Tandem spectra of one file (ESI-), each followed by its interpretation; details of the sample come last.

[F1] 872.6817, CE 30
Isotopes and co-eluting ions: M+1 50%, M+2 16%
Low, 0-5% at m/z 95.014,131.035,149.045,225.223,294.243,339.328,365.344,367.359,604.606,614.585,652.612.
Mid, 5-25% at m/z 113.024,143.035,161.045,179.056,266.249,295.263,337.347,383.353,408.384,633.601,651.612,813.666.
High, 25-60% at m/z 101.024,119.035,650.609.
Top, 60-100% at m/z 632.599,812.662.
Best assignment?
C49H94NO11-; most likely C47H91NO9 as [M+CH3COO]-. No structure assigned. Likely class: Sphingolipids. It comes off at 17.5 min.
Peak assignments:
  m/z 812.662 C47H90NO9- (loss of C2H4O2)
  m/z 650.609 C41H80NO4-
  m/z 632.599 C41H78NO3-
  m/z 408.384 C26H50NO2-
  m/z 383.353 C24H47O3-
  m/z 337.347 C23H45O-
  m/z 266.249 C17H32NO-
  m/z 179.056 C6H11O6-
  m/z 161.045 C6H9O5-
  m/z 143.035 C6H7O4-
  m/z 119.035 C4H7O4-
  m/z 113.024 C5H5O3-
  m/z 101.024 C4H5O3-

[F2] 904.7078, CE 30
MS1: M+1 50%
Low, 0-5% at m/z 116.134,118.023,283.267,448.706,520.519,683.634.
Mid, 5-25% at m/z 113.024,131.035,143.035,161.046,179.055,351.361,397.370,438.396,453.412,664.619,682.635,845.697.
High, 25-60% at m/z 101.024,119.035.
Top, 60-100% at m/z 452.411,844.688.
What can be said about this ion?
C50H98NO12-; most likely C48H95NO10 as [M+CH3COO]-. No structure assigned. It comes off at 17.5 min.
Peak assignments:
  m/z 844.688 C48H94NO10- (loss of C2H4O2)
  m/z 682.635 C42H84NO5-
  m/z 452.411 C28H54NO3-
  m/z 438.396 C27H52NO3-
  m/z 179.055 C6H11O6-
  m/z 161.046 C6H9O5-
  m/z 143.035 C6H7O4-
  m/z 131.035 C5H7O4-
  m/z 119.035 C4H7O4-
  m/z 113.024 C5H5O3-
  m/z 101.024 C4H5O3-

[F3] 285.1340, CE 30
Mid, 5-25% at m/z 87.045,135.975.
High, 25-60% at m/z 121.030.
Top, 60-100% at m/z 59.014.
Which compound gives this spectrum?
Composition C14H21O6-; not identified further. It comes off at 17.5 min.
Peak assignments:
  m/z 121.030 C7H5O2- (loss of C7H16O4)
  m/z 87.045 C4H7O2- (loss of C10H14O4)
  m/z 59.014 C2H3O2-

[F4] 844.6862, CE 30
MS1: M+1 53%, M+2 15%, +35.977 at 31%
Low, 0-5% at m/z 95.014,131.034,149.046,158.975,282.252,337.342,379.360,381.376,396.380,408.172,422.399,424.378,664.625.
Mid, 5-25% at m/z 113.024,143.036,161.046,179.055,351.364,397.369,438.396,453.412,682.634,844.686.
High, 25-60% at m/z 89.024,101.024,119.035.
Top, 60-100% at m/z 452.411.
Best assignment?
C48H94NO10-; most likely C48H95NO10 as [M-H]-. No structure assigned. It comes off at 17.5 min.
Peak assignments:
  m/z 844.686 C48H94NO10- precursor
  m/z 682.634 C42H84NO5- (loss of C6H10O5)
  m/z 664.625 C42H82NO4- (loss of C6H12O6)
  m/z 452.411 C28H54NO3-
  m/z 438.396 C27H52NO3-
  m/z 397.369 C25H49O3-
  m/z 351.364 C24H47O-
  m/z 179.055 C6H11O6-
  m/z 161.046 C6H9O5-
  m/z 143.036 C6H7O4-
  m/z 119.035 C4H7O4-
  m/z 113.024 C5H5O3-
  m/z 101.024 C4H5O3-
  m/z 89.024 C3H5O3-

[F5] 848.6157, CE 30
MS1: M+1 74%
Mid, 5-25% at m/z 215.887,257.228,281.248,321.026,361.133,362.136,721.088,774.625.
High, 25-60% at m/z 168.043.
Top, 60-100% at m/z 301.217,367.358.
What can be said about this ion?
C49H87NO8P-; most likely C49H88NO8P as [M-H]-. No structure assigned. Likely class: Glycerophospholipids. It comes off at 17.7 min.
Peak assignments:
  m/z 367.358 C24H47O2-
  m/z 301.217 C20H29O2-
  m/z 281.248 C18H33O2-
  m/z 257.228 C19H29-
  m/z 168.043 C4H11NO4P-

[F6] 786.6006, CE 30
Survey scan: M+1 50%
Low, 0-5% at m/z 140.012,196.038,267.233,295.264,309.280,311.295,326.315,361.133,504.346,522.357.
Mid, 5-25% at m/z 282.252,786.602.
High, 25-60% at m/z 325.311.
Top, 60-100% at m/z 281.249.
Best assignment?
[M-H]- of PE 18:1_21:0, C44H86NO8P (rule-based lipid annotation). It comes off at 17.7 min.
Peak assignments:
  m/z 786.602 C44H85NO8P- precursor
  m/z 522.357 C26H53NO7P-
  m/z 325.311 C21H41O2-
  m/z 281.249 C18H33O2-

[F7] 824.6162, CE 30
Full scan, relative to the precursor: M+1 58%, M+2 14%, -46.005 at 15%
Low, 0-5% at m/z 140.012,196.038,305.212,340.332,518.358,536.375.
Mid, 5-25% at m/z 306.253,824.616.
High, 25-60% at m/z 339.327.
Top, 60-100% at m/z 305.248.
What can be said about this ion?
Fragments are those of a phosphatidylethanolamine. Mass fits PE 20:3_22:0, C47H88NO8P, as [M-H]-. It comes off at 17.7 min.
Peak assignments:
  m/z 824.616 C47H87NO8P- precursor
  m/z 339.327 C22H43O2-
  m/z 305.248 C20H33O2-

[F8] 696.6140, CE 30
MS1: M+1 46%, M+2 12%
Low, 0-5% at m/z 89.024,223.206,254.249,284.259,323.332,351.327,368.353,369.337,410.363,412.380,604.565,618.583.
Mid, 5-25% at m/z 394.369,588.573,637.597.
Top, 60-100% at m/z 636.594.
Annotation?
Composition C42H82NO6-; not identified further. It comes off at 17.7 min.
Peak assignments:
  m/z 636.594 C40H78NO4- (loss of C2H4O2)
  m/z 588.573 C39H74NO2- (loss of C3H8O4)
  m/z 394.369 C25H48NO2-
  m/z 323.332 C22H43O-
  m/z 254.249 C16H32NO-

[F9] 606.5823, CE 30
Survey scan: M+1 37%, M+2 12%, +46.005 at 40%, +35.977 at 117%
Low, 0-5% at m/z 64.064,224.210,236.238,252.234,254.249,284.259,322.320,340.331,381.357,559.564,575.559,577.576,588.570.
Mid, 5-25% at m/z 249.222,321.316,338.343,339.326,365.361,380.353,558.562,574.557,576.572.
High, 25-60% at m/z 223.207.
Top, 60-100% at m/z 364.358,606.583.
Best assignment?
Composition C39H76NO3-; not identified further. Likely class: Sphingolipids. It comes off at 17.7 min.
Peak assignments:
  m/z 606.583 C39H76NO3- precursor
  m/z 576.572 C38H74NO2- (loss of CH2O)
  m/z 574.557 C38H72NO2- (loss of CH4O)
  m/z 558.562 C38H72NO- (loss of CH4O2)
  m/z 380.353 C24H46NO2-
  m/z 364.358 C24H46NO-
  m/z 339.326 C22H43O2-
  m/z 338.343 C22H44NO-
  m/z 321.316 C22H41O-
  m/z 254.249 C16H32NO-
  m/z 249.222 C17H29O-
  m/z 223.207 C15H27O-

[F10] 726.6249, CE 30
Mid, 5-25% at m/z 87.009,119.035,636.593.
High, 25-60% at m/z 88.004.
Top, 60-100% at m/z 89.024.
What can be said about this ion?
Composition C43H84NO7-; not identified further. Another ion of the same compound would help confirm this. It comes off at 17.8 min.
Peak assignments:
  m/z 636.593 C40H78NO4- (loss of C3H6O3)
  m/z 119.035 C4H7O4-
  m/z 89.024 C3H5O3-
  m/z 88.004 C2H2NO3-
  m/z 87.009 C3H3O3-

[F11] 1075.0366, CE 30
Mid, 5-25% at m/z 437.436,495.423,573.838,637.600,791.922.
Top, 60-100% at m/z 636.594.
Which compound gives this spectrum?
No confident match or formula. It comes off at 17.8 min.

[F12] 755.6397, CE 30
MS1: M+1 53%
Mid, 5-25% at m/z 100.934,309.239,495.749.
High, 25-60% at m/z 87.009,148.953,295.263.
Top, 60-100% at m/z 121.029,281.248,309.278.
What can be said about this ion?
Not annotated. It comes off at 17.8 min.

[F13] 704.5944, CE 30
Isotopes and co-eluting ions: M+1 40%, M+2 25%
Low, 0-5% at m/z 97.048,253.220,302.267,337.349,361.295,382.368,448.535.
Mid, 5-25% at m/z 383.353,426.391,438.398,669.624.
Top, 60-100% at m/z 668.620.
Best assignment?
Lipid Cer 41:0;O4 (C41H83NO5, [M+Cl]-); chains and positions are not fixed. It comes off at 17.9 min.
Peak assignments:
  m/z 668.620 C41H82NO5- (loss of HCl)
  m/z 383.353 C24H47O3-

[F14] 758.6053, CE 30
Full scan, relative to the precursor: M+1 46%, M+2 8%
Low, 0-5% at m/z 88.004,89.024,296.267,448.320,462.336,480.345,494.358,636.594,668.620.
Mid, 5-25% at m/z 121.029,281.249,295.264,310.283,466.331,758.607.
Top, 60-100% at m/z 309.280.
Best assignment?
Composition C43H85NO7P-; not identified further. Likely class: Glycerophospholipids. It comes off at 17.9 min.
Peak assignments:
  m/z 758.607 C43H85NO7P- precursor
  m/z 466.331 C23H49NO6P-
  m/z 448.320 C23H47NO5P-
  m/z 309.280 C20H37O2-
  m/z 295.264 C19H35O2-
  m/z 281.249 C18H33O2-
  m/z 121.029 C7H5O2-
  m/z 89.024 C3H5O3-

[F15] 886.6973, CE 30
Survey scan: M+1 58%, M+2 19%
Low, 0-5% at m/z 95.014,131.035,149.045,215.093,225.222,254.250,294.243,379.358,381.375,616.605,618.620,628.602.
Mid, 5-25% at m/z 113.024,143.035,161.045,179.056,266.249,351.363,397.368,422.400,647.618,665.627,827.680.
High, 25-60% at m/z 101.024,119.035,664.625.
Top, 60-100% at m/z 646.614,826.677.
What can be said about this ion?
C50H96NO11-; most likely C48H93NO9 as [M+CH3COO]-. No structure assigned. Likely class: Sphingolipids. It comes off at 17.9 min.
Peak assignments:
  m/z 826.677 C48H92NO9- (loss of C2H4O2)
  m/z 664.625 C42H82NO4-
  m/z 646.614 C42H80NO3-
  m/z 422.400 C27H52NO2-
  m/z 397.368 C25H49O3-
  m/z 351.363 C24H47O-
  m/z 266.249 C17H32NO-
  m/z 179.056 C6H11O6-
  m/z 161.045 C6H9O5-
  m/z 143.035 C6H7O4-
  m/z 119.035 C4H7O4-
  m/z 113.024 C5H5O3-
  m/z 101.024 C4H5O3-

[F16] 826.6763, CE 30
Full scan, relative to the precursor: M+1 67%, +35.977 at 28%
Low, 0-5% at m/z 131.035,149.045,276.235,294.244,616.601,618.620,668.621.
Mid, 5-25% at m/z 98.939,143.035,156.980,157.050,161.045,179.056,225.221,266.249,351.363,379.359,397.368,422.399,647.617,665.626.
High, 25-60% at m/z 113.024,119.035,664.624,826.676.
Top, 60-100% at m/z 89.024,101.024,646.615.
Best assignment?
C48H92NO9-; most likely C48H93NO9 as [M-H]-. No structure assigned. It comes off at 17.9 min.
Peak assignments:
  m/z 826.676 C48H92NO9- precursor
  m/z 664.624 C42H82NO4- (loss of C6H10O5)
  m/z 646.615 C42H80NO3- (loss of C6H12O6)
  m/z 422.399 C27H52NO2-
  m/z 397.368 C25H49O3-
  m/z 379.359 C25H47O2-
  m/z 351.363 C24H47O-
  m/z 294.244 C18H32NO2-
  m/z 266.249 C17H32NO-
  m/z 225.221 C15H29O-
  m/z 179.056 C6H11O6-
  m/z 161.045 C6H9O5-
  m/z 157.050 C7H9O4-
  m/z 149.045 C5H9O5-
  m/z 143.035 C6H7O4-
  m/z 119.035 C4H7O4-
  m/z 113.024 C5H5O3-
  m/z 101.024 C4H5O3-
  m/z 89.024 C3H5O3-

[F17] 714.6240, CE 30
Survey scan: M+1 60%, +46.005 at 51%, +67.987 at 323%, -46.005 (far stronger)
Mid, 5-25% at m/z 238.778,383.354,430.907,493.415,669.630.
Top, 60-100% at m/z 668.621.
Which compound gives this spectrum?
Composition C42H84NO7-; not identified further. Likely class: Sphingolipids. It comes off at 17.9 min.
Peak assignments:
  m/z 668.621 C41H82NO5- (loss of CH2O2)
  m/z 383.354 C24H47O3-

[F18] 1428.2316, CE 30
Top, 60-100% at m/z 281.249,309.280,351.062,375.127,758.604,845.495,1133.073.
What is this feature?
Unknown. It comes off at 17.9 min.

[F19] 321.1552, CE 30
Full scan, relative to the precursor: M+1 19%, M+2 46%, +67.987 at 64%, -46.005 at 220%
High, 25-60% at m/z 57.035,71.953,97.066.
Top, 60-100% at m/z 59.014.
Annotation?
Composition C14H25O8-; not identified further. It comes off at 17.9 min.
Peak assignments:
  m/z 97.066 C6H9O-
  m/z 59.014 C2H3O2-
  m/z 57.035 C3H5O-

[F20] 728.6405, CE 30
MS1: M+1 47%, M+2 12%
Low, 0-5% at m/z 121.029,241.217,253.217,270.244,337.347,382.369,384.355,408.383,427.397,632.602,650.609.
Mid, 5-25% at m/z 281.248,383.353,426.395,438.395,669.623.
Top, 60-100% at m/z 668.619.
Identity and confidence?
C43H86NO7-; most likely C41H83NO5 as [M+CH3COO]-. No structure assigned. Likely class: Sphingolipids. It comes off at 17.9 min.
Peak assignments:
  m/z 668.619 C41H82NO5- (loss of C2H4O2)
  m/z 438.395 C27H52NO3-
  m/z 426.395 C26H52NO3-
  m/z 383.353 C24H47O3-
  m/z 281.248 C18H33O2-

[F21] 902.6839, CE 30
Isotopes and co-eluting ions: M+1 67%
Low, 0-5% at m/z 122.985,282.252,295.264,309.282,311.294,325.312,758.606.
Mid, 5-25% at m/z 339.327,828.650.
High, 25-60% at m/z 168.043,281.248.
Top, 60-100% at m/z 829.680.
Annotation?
Level 3: PC 18:1_22:0 | C48H94NO8P | [M+CH3COO]-. It comes off at 18.0 min.
Peak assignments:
  m/z 828.650 C47H91NO8P- (loss of C3H6O2)
  m/z 339.327 C22H43O2-
  m/z 281.248 C18H33O2-
  m/z 168.043 C4H11NO4P-

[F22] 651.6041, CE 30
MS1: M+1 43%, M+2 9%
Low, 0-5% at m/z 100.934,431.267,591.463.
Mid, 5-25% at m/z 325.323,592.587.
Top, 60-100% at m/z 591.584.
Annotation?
C40H79N2O4-; most likely C38H76N2O2 as [M+CH3COO]-. No structure assigned. It comes off at 18.0 min.
Possible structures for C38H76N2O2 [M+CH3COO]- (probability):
  CCCCCCCCCCCCCCCCCC(=O)NCCNC(=O)CCCCCCCCCCCCCCCCC: 0.31
  something else: 0.69
Peak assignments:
  m/z 591.584 C38H75N2O2- (loss of C2H4O2)

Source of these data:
Organism: Caenorhabditis elegans
Mass spectrometer: Thermo Orbitrap ID-X Tribrid
Study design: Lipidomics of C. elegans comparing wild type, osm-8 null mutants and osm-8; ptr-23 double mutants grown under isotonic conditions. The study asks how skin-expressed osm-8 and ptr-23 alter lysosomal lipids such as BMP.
This injection: method: negative mode lipidomics, C18; genotype: wild type; medium: NGM plates with OP50, 51 mM NaCl; material: whole worms (day 1 adults); time: day 1 adult
Title: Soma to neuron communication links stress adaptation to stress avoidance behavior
